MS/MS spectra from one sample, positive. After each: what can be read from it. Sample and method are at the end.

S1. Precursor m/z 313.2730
57.0341	7 (C3H5O+)
57.0705	26 (C4H9+)
67.0547	4 (C5H7+)
69.0704	6 (C5H9+)
71.0860	23 (C5H11+)
81.0702	9 (C6H9+)
83.0859	10 (C6H11+)
85.1015	16 (C6H13+)
95.0858	15 (C7H11+)
97.1014	5 (C7H13+)
109.1014	9 (C8H13+)
123.1168	5 (C9H15+)
257.2472	6 (C16H33O2+)
313.2736	100 (C19H37O3+ (precursor))
Identity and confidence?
Composition C19H37O3+; not identified further. Likely class: Glycerolipids. Estimated probability 1.00. RT = 1367 s

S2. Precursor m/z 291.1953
57.0705	20 (C4H9+ (piece *CCCC))
69.0704	38 (C5H9+)
71.0860	10 (C5H11+)
83.0859	12 (C6H11+)
125.1324	8 (C9H17+)
161.0597	100 (C10H9O2+ (piece *C(=O)C=Cc1ccc(OC)cc1))
162.0624	8
165.0912	7 (C10H13O2+)
179.0703	44 (C10H11O3+ (piece *OC(=O)C=Cc1ccc(OC)cc1))
180.0733	4
221.1540	4 (C14H21O2+)
What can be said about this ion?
C18H26O3, seen as [M+H]+; assigned to Octinoxate, CCCCC(CC)COC(=O)C=Cc1ccc(OC)cc1. Likely class: Cinnamic acids and derivatives. Estimated probability 0.92. RT = 1367 s.
Candidates for C18H26O3 [M+H]+, with the chance of each: Octinoxate, CCCCC(CC)COC(=O)C=Cc1ccc(OC)cc1 92% | something else 8%

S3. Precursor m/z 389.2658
357.2399	100 (C21H34NaO3+)
358.2437	12
389.2662	7 (C22H38NaO4+ (precursor))
What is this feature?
Likely formula C22H38O4 ([M+Na]+, ion C22H38NaO4+). Estimated probability 0.97. RT = 1368 s

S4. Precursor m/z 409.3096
57.0704	25 (C4H9+)
69.0704	98 (C5H9+)
71.0861	18 (C5H11+)
81.0702	17 (C6H9+)
83.0860	32 (C6H11+)
95.0859	22 (C7H11+)
125.1325	15 (C9H17+)
131.0853	19 (C10H11+)
185.1324	16 (C14H17+)
266.1453	35
363.3052	23 (C27H39+)
381.3151	64 (C27H41O+)
391.3004	51 (C28H39O+)
409.3101	100 (C28H41O2+ (precursor))
Identity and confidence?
Composition C28H41O2+; not identified further. Estimated probability 0.98. RT = 1369 s

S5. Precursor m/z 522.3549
86.0967	9 (C5H12N+)
104.1072	91 (C5H14NO+)
184.0733	100 (C5H15NO4P+)
504.3450	10 (C26H51NO6P+)
522.3558	38 (C26H53NO7P+ (precursor))
What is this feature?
Level 3: LPC 18:1 | C26H52NO7P | [M+H]+. RT = 1370 s

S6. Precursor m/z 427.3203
57.0704	17 (C4H9+)
69.0704	49 (C5H9+)
81.0702	20 (C6H9+)
83.0860	22 (C6H11+)
95.0857	31 (C7H11+)
97.1014	25 (C7H13+)
109.1013	19 (C8H13+)
123.0805	20 (C8H11O+)
123.1168	15 (C9H15+)
173.0962	27 (C12H13O+)
381.3142	19
391.2993	18 (C28H39O+)
409.3102	56 (C28H41O2+)
427.3191	100 (C28H43O3+ (precursor))
Identity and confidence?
Composition C28H43O3+; not identified further. Estimated probability 1.00. RT = 1375 s

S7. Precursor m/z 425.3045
55.0544	27 (C4H7+)
57.0702	28 (C4H9+)
69.0704	74 (C5H9+)
81.0697	27 (C6H9+)
83.0860	80 (C6H11+)
97.1016	62 (C7H13+)
105.0702	46 (C8H9+)
123.1163	41 (C9H15+)
189.0907	100 (C12H13O2+)
203.1057	27
213.1255	30
301.1774	27
407.2921	69
425.3027	48 (C28H41O3+ (precursor))
Which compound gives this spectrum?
Composition C28H41O3+; not identified further. Estimated probability 1.00. RT = 1376 s

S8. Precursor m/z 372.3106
57.0704	20
67.0548	19
81.0702	49 (C6H9+)
91.0579	26
95.0857	49 (C7H11+)
109.1015	41 (C8H13+)
121.1015	21 (C9H13+)
123.1170	28 (C9H15+)
245.2263	81 (C18H29+)
263.2368	100 (C18H31O+)
313.2051	25
337.2740	41 (C21H37O3+)
356.0716	21
361.2812	22
What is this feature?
Tentative: MG 18:2 (C21H38O4, [M+NH4]+). Double-bond position and branching are not determined. RT = 1377 s

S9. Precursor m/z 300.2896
57.0706	7 (C4H9+)
62.0606	100 (C2H8NO+)
71.0861	7 (C5H11+)
83.0860	4 (C6H11+)
85.1017	5 (C6H13+)
272.2946	6
282.2786	6
283.2618	12
300.2899	43 (C18H38NO2+ (precursor))
Annotation?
Neutral formula C18H37NO2 ([M+H]+); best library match Palmitoylethanolamide, SMILES CCCCCCCCCCCCCCCC(=O)NCCO. Chain, branch and double-bond positions are not determined. Class: Carboximidic acids and derivatives. RT = 1378 s

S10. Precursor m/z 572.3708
60.0814	4 (C3H10N+)
86.0967	10 (C5H12N+)
104.1072	92 (C5H14NO+)
184.0732	100 (C5H15NO4P+)
554.3594	8
572.3705	33 (C30H55NO7P+ (precursor))
What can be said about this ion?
Lipid: LPC 22:4 (C30H54NO7P, [M+H]+). RT = 1379 s

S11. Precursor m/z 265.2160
67.0548	65 (C5H7+)
81.0703	100 (C6H9+)
95.0858	84 (C7H11+)
109.1014	65 (C8H13+)
121.1013	34 (C9H13+)
123.1170	48 (C9H15+)
135.1169	41 (C10H15+)
137.1326	32 (C10H17+)
149.1324	37 (C11H17+)
163.1119	24 (C11H15O+)
191.1794	24 (C14H23+)
215.1795	51 (C16H23+)
233.1900	44 (C16H25O+)
265.2161	71 (C17H29O2+ (precursor))
What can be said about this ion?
Composition C17H29O2+; not identified further. Estimated probability 1.00. RT = 1380 s

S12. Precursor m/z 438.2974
155.0103	8 (C3H8O5P+)
266.2839	100 (C18H36N+)
267.2874	11
284.2946	49 (C18H38NO+)
285.2982	5
364.2609	9 (C18H39NO4P+)
420.2868	30 (C21H43NO5P+)
438.2976	50 (C21H45NO6P+ (precursor))
Best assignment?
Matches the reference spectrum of LPE O-16:1: C21H44NO6P, ion [M+H]+. (ether lysophosphatidylethanolamine). RT = 1382 s

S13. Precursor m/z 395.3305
64.9897	13
69.0704	6 (C5H9+)
97.1015	4 (C7H13+)
155.0105	8
157.1012	12 (C12H13+)
175.1116	4 (C12H15O+)
195.1171	5 (C15H15+)
209.1324	7 (C16H17+)
211.1483	7 (C16H19+)
223.1482	9 (C17H19+)
251.1783	6
377.3203	100 (C28H41+)
378.3232	20
395.3322	4 (C28H43O+ (precursor))
Identity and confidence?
Composition C28H43O+; not identified further. Estimated probability 0.99. RT = 1383 s

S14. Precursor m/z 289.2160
105.0701	14 (C8H9+)
121.1012	16 (C9H13+)
133.1010	16 (C10H13+)
135.1169	15 (C10H15+)
147.1165	12 (C11H15+)
173.1327	14 (C13H17+)
175.1482	13 (C13H19+)
213.1639	12 (C16H21+)
215.1794	74 (C16H23+)
229.1951	21 (C17H25+)
239.1789	23 (C18H23+)
256.2625	12
257.1897	48 (C18H25O+)
289.2161	100 (C19H29O2+ (precursor))
What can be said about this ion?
Composition C19H29O2+; not identified further. Estimated probability 1.00. RT = 1384 s

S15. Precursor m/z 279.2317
67.0547	56 (C5H7+)
81.0703	91 (C6H9+)
95.0858	94 (C7H11+)
109.1014	51 (C8H13+)
121.1013	26 (C9H13+)
123.1167	26 (C9H15+)
135.1169	21 (C10H15+)
137.1322	19 (C10H17+)
149.0233	49
163.1118	19 (C11H15O+)
195.1379	23 (C12H19O2+)
243.2108	22 (C18H27+)
261.2210	23 (C18H29O+)
279.2308	100 (C18H31O2+ (precursor))
Which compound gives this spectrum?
Composition C18H31O2+; not identified further. Likely class: Fatty Acyls. Estimated probability 1.00. RT = 1387 s

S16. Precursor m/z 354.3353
57.0705	46 (C4H9+)
69.0703	70 (C5H9+)
71.0859	38 (C5H11+)
81.0702	52 (C6H9+)
83.0858	99 (C6H11+)
95.0858	54 (C7H11+)
97.1015	100 (C7H13+)
109.1013	44 (C8H13+)
111.1170	58 (C8H15+)
123.1166	31 (C9H15+)
301.2888	27
319.2986	66
336.3253	28
354.3373	26 (C22H44NO2+ (precursor))
Annotation?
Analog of FA 22:1 amide; mass difference +15.9949, +O. So [M+H]+ of C22H43NO2. Treat the relationship as a lead only. RT = 1393 s

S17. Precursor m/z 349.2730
71.0860	2 (C5H11+)
99.0807	2 (C6H11O+)
179.1429	48 (C12H19O+)
180.1463	4
331.2626	4 (C22H35O2+)
349.2733	100 (C22H37O3+ (precursor))
What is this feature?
Likely formula C22H36O3 ([M+H]+, ion C22H37O3+). Estimated probability 0.94. RT = 1394 s.
Candidates for C22H36O3 [M+H]+, with the chance of each: 12,15-Epoxy-13,14-dimethyleicosa-10,12,14-trienoic acid, CCCCCc1oc(C=CCCCCCCCCC(=O)O)c(C)c1C 50% | 10-(4-octylfuran-3-yl)dec-8-enoic acid, CCCCCCCCc1cocc1CC=CCCCCCCC(=O)O 4% | something else 46%

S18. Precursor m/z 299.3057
57.0705	16 (C4H9+)
69.0703	16 (C5H9+)
71.0859	13 (C5H11+)
81.0701	13 (C6H9+)
83.0860	18 (C6H11+)
97.1014	18 (C7H13+)
109.1013	11 (C8H13+)
111.1171	12 (C8H15+)
114.0914	12 (C6H12NO+)
135.1168	12 (C10H15+)
247.2425	23
265.2518	25
282.2788	100 (C18H36NO+)
283.2812	16
Best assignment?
Likely formula C18H38N2O ([M+H]+, ion C18H39N2O+). Likely class: Fatty Acyls. Estimated probability 0.90. RT = 1398 s

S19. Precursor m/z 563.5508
57.0705	7 (C4H9+)
69.0704	10 (C5H9+)
81.0703	9 (C6H9+)
83.0859	14 (C6H11+)
95.0858	11 (C7H11+)
97.1014	15 (C7H13+)
109.1013	7 (C8H13+)
111.1169	9 (C8H15+)
114.0915	7 (C6H12NO+)
135.1167	9 (C10H15+)
247.2417	21 (C18H31+)
265.2523	22 (C18H33O+)
282.2789	100 (C18H36NO+)
283.2825	9
What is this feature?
Composition C36H71N2O2+; not identified further. Likely class: Fatty Acyls. Estimated probability 1.00. RT = 1398 s

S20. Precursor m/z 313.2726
57.0341	8 (C3H5O+)
57.0705	30 (C4H9+)
67.0548	5 (C5H7+)
69.0704	5 (C5H9+)
71.0860	25 (C5H11+)
81.0703	9 (C6H9+)
83.0859	11 (C6H11+)
85.1015	18 (C6H13+)
95.0858	16 (C7H11+)
97.1014	6 (C7H13+)
109.1014	9 (C8H13+)
123.1169	5 (C9H15+)
257.2472	6 (C16H33O2+)
313.2735	100 (C19H37O3+ (precursor))
Which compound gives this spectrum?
Composition C19H37O3+; not identified further. Likely class: Glycerolipids. Estimated probability 1.00. RT = 1400 s

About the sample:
Organism or sample type: Pavona decussata
Mass spectrometer: ThermoTM Q-ExactiveTM mass spectrometer
Preparation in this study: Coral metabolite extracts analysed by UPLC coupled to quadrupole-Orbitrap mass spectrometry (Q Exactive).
Sample metadata: material: coral
Project: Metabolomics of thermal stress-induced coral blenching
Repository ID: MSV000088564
